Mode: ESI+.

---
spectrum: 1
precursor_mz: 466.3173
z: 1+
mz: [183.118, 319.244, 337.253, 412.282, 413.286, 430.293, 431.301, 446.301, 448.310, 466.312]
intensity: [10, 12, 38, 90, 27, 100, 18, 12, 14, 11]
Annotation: C26H43NO6, [M+H]+: glycocholic acid or an isomer (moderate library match). CC(CCC(=O)NCC(=O)O)C1CCC2C3C(O)CC4CC(O)CCC4(C)C3CC(O)C12C. RT = 259 s.
Annotated peaks: 319.244 C17H35O5+ (loss of C9H9NO) | 337.253 C24H33O+ (loss of C2H11NO5) | 412.282 C26H38NO3+ (loss of 3 H2O) | 430.293 C26H40NO4+ (loss of 2 H2O) | 466.312 C26H44NO6+ precursor

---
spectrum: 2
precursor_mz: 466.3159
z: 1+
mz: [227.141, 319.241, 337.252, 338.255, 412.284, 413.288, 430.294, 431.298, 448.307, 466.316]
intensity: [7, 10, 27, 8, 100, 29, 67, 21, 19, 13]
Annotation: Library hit: glycocholic acid; C26H43NO6; [M+H]+; CC(CCC(=O)NCC(=O)O)C1CCC2C3C(O)CC4CC(O)CCC4(C)C3CC(O)C12C. Belongs to Lipids and lipid-like molecules / Steroids and steroid derivatives. RT = 261 s.
Annotated peaks: 227.141 C16H19O+ | 319.241 C24H31+ (loss of C2H13NO6) | 337.252 C24H33O+ (loss of C2H11NO5) | 412.284 C26H38NO3+ (loss of 3 H2O) | 430.294 C26H40NO4+ (loss of 2 H2O) | 448.307 C26H42NO5+ (loss of H2O) | 466.316 C26H44NO6+ precursor

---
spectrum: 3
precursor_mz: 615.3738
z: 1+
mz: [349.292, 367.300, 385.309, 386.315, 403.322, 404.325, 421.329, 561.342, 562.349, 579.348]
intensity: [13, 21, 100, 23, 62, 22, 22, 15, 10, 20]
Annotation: Likely formula C32H54O11 ([M+H]+, ion C32H55O11+). Class: Steroids and steroid derivatives. Confidence 0.95. RT = 258 s.
Annotated peaks: 349.292 C19H41O5+ | 385.309 C26H41O2+ | 403.322 C26H43O3+ | 421.329 C26H45O4+ (loss of C6H10O7) | 561.342 C32H49O8+ (loss of 3 H2O) | 579.348 C32H51O9+ (loss of 2 H2O)

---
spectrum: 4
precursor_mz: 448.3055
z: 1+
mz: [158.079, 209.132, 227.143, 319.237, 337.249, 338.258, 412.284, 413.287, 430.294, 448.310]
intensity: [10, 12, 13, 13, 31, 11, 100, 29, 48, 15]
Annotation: Ion formula C26H42NO5+; adduct and structure open. Class: Steroids and steroid derivatives. Confidence 1.00. RT = 261 s.
Annotated peaks: 209.132 C16H17+ | 227.143 C16H19O+ | 337.249 C24H33O+ (loss of C2H9NO4) | 412.284 C26H38NO3+ (loss of 2 H2O) | 430.294 C26H40NO4+ (loss of H2O)

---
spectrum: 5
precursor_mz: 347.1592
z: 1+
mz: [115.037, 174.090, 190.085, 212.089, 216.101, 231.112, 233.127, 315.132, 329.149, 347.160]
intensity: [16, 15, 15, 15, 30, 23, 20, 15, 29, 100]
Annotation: Likely formula C18H22N2O5 ([M+H]+, ion C18H23N2O5+). Confidence 0.85. RT = 243 s.
Annotated peaks: 115.037 C5H7O3+ | 174.090 C11H12NO+ (loss of C7H11NO4) | 190.085 C11H12NO2+ (loss of C7H11NO3) | 212.089 C10H14NO4+ (loss of C8H9NO) | 216.101 C13H14NO2+ (loss of C5H9NO3) | 231.112 C13H15N2O2+ (loss of C5H8O3) | 233.127 C13H17N2O2+ (loss of C5H6O3) | 315.132 C17H19N2O4+ (loss of CH4O) | 329.149 C18H21N2O4+ (loss of H2O) | 347.160 C18H23N2O5+ precursor

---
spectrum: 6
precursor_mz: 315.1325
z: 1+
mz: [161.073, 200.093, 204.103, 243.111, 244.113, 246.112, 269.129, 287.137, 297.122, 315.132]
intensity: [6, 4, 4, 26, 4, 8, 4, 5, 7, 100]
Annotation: Ion formula C17H19N2O4+; adduct and structure open. Confidence 0.98. RT = 248 s.
Annotated peaks: 243.111 C14H15N2O2+ (loss of C3H4O2) | 246.112 C14H16NO3+ (loss of C3H3NO) | 269.129 C16H17N2O2+ (loss of CH2O2) | 287.137 C16H19N2O3+ (loss of CO) | 297.122 C17H17N2O3+ (loss of H2O) | 315.132 C17H19N2O4+ precursor

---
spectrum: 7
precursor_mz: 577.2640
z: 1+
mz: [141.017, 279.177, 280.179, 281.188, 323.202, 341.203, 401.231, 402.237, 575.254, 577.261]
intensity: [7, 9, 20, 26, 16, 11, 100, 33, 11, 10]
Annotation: Ion formula C30H41O11+; adduct and structure open. Confidence 0.92. RT = 254 s.
Annotated peaks: 141.017 C6H5O4+ | 279.177 C13H27O6+ | 281.188 C20H25O+ | 323.202 C15H31O7+ | 401.231 C24H33O5+ (loss of C6H8O6)

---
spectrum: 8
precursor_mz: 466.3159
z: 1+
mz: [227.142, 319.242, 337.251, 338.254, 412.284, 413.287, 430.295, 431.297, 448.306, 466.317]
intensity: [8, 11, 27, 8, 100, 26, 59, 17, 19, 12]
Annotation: [M+H]+ of glycocholic acid (C26H43NO6); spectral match. CC(CCC(=O)NCC(=O)O)C1CCC2C3C(O)CC4CC(O)CCC4(C)C3CC(O)C12C. Class: Lipids and lipid-like molecules / Steroids and steroid derivatives. RT = 260 s.
Annotated peaks: 227.142 C16H19O+ | 319.242 C24H31+ (loss of C2H13NO6) | 337.251 C24H33O+ (loss of C2H11NO5) | 412.284 C26H38NO3+ (loss of 3 H2O) | 430.295 C26H40NO4+ (loss of 2 H2O) | 448.306 C26H42NO5+ (loss of H2O) | 466.317 C26H44NO6+ precursor

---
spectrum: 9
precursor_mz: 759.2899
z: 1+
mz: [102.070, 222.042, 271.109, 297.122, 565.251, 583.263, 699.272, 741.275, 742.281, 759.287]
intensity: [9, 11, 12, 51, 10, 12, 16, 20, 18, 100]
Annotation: Level 4: C38H44F2N2O12 | [M+H]+. RT = 253 s.
Annotated peaks: 102.070 C5H9FN+ | 222.042 C4H10F2NO7+ | 699.272 C36H41F2N2O10+ (loss of C2H4O2) | 741.275 C38H43F2N2O11+ (loss of H2O) | 759.287 C38H45F2N2O12+ precursor

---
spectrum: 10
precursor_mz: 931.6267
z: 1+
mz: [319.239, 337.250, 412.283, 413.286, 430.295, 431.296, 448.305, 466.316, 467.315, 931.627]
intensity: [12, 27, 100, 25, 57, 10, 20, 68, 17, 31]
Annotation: Ion formula C52H87N2O12+; adduct and structure open. Class: Steroids and steroid derivatives. Confidence 1.00. RT = 262 s.
Annotated peaks: 412.283 C26H38NO3+ | 430.295 C26H40NO4+ | 448.305 C26H42NO5+ | 466.316 C26H44NO6+ | 931.627 C52H87N2O12+ precursor

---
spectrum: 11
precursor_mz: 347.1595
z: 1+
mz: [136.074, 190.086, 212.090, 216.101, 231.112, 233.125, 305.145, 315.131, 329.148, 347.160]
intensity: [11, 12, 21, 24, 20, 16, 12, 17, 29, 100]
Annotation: Likely formula C18H22N2O5 ([M+H]+, ion C18H23N2O5+). Confidence 0.94. RT = 244 s.
Annotated peaks: 136.074 C8H10NO+ | 190.086 C11H12NO2+ (loss of C7H11NO3) | 212.090 C10H14NO4+ (loss of C8H9NO) | 216.101 C13H14NO2+ (loss of C5H9NO3) | 231.112 C13H15N2O2+ (loss of C5H8O3) | 233.125 C13H17N2O2+ (loss of C5H6O3) | 305.145 C16H21N2O4+ (loss of C2H2O) | 315.131 C17H19N2O4+ (loss of CH4O) | 329.148 C18H21N2O4+ (loss of H2O) | 347.160 C18H23N2O5+ precursor

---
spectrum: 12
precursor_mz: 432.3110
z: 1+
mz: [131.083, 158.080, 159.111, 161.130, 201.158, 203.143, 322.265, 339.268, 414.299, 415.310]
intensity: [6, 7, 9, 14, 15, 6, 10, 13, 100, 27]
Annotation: Ion formula C26H42NO4+; adduct and structure open. Confidence 0.93. RT = 247 s.
Annotated peaks: 158.080 C7H12NO3+ | 203.143 C14H19O+ | 339.268 C24H35O+ (loss of C2H7NO3) | 414.299 C26H40NO3+ (loss of H2O)

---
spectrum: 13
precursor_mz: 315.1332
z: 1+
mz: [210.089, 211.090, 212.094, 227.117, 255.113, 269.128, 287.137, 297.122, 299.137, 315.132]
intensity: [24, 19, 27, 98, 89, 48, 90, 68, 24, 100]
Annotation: Ion formula C17H19N2O4+; adduct and structure open. Confidence 1.00. RT = 244 s.
Annotated peaks: 210.089 C14H12NO+ (loss of C3H7NO3) | 227.117 C14H15N2O+ (loss of C3H4O3) | 255.113 C15H15N2O2+ (loss of C2H4O2) | 269.128 C16H17N2O2+ (loss of CH2O2) | 287.137 C16H19N2O3+ (loss of CO) | 297.122 C17H17N2O3+ (loss of H2O) | 315.132 C17H19N2O4+ precursor

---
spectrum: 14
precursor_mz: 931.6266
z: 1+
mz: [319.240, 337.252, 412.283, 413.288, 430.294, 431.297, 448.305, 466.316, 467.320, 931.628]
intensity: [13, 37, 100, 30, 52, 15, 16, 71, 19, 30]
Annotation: Ion formula C52H87N2O12+; adduct and structure open. Class: Steroids and steroid derivatives. Confidence 1.00. RT = 260 s.
Annotated peaks: 319.240 C24H31+ | 337.252 C24H33O+ | 412.283 C26H38NO3+ | 430.294 C26H40NO4+ | 448.305 C26H42NO5+ | 931.628 C52H87N2O12+ precursor

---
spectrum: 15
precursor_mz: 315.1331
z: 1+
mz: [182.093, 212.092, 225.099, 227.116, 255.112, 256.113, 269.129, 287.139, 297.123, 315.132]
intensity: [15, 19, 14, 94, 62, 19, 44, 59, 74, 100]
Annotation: Ion formula C17H19N2O4+; adduct and structure open. Confidence 1.00. RT = 244 s.
Annotated peaks: 212.092 C10H14NO4+ (loss of C7H5N) | 227.116 C14H15N2O+ (loss of C3H4O3) | 255.112 C15H15N2O2+ (loss of C2H4O2) | 269.129 C16H17N2O2+ (loss of CH2O2) | 287.139 C16H19N2O3+ (loss of CO) | 297.123 C17H17N2O3+ (loss of H2O) | 315.132 C17H19N2O4+ precursor

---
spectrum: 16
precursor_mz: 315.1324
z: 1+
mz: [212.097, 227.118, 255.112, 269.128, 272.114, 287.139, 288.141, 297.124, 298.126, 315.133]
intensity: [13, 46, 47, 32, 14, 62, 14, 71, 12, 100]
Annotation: Ion formula C17H19N2O4+; adduct and structure open. Confidence 1.00. RT = 245 s.
Annotated peaks: 227.118 C14H15N2O+ (loss of C3H4O3) | 255.112 C15H15N2O2+ (loss of C2H4O2) | 269.128 C16H17N2O2+ (loss of CH2O2) | 287.139 C16H19N2O3+ (loss of CO) | 297.124 C17H17N2O3+ (loss of H2O) | 315.133 C17H19N2O4+ precursor

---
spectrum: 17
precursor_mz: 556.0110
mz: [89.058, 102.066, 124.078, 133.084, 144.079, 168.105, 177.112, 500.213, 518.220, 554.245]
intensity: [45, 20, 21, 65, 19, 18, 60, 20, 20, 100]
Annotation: No confident match or formula. RT = 239 s

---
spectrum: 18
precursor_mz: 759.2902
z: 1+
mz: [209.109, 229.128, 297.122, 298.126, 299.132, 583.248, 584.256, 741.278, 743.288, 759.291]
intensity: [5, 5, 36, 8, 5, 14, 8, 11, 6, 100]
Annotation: Best formula C38H44F2N2O12 as [M+H]+; not identified further. RT = 254 s.
Annotated peaks: 741.278 C38H43F2N2O11+ (loss of H2O) | 759.291 C38H45F2N2O12+ precursor

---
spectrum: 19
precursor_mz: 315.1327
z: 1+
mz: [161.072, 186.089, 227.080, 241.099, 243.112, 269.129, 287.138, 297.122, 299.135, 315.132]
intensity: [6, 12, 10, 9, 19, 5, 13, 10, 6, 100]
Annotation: Ion formula probably C17H19N2O4+. Confidence 0.82. RT = 240 s.
Annotated peaks: 161.072 C9H9N2O+ (loss of C8H10O3) | 186.089 C12H12NO+ (loss of C5H7NO3) | 227.080 C13H11N2O2+ (loss of C4H8O2) | 243.112 C14H15N2O2+ (loss of C3H4O2) | 269.129 C16H17N2O2+ (loss of CH2O2) | 287.138 C16H19N2O3+ (loss of CO) | 297.122 C17H17N2O3+ (loss of H2O) | 315.132 C17H19N2O4+ precursor

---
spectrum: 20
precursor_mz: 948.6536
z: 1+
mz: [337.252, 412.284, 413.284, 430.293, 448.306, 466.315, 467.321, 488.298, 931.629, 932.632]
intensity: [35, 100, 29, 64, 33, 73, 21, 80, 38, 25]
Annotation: Ion formula C52H90N3O12+; adduct and structure open. Another ion of the same compound would help confirm this. Confidence 0.91. RT = 261 s.
Annotated peaks: 337.252 C24H33O+ | 412.284 C26H38NO3+ | 430.293 C26H40NO4+ | 931.629 C52H87N2O12+ (loss of NH3)

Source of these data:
Source: Homo sapiens
Mass spectrometer: maXis impact HD
Material: stool (fecal swab)
Method: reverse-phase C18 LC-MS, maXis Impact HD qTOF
Extract: 90% ethanol-water
Study: American Gut Phase 1 - Metabolomics
MassIVE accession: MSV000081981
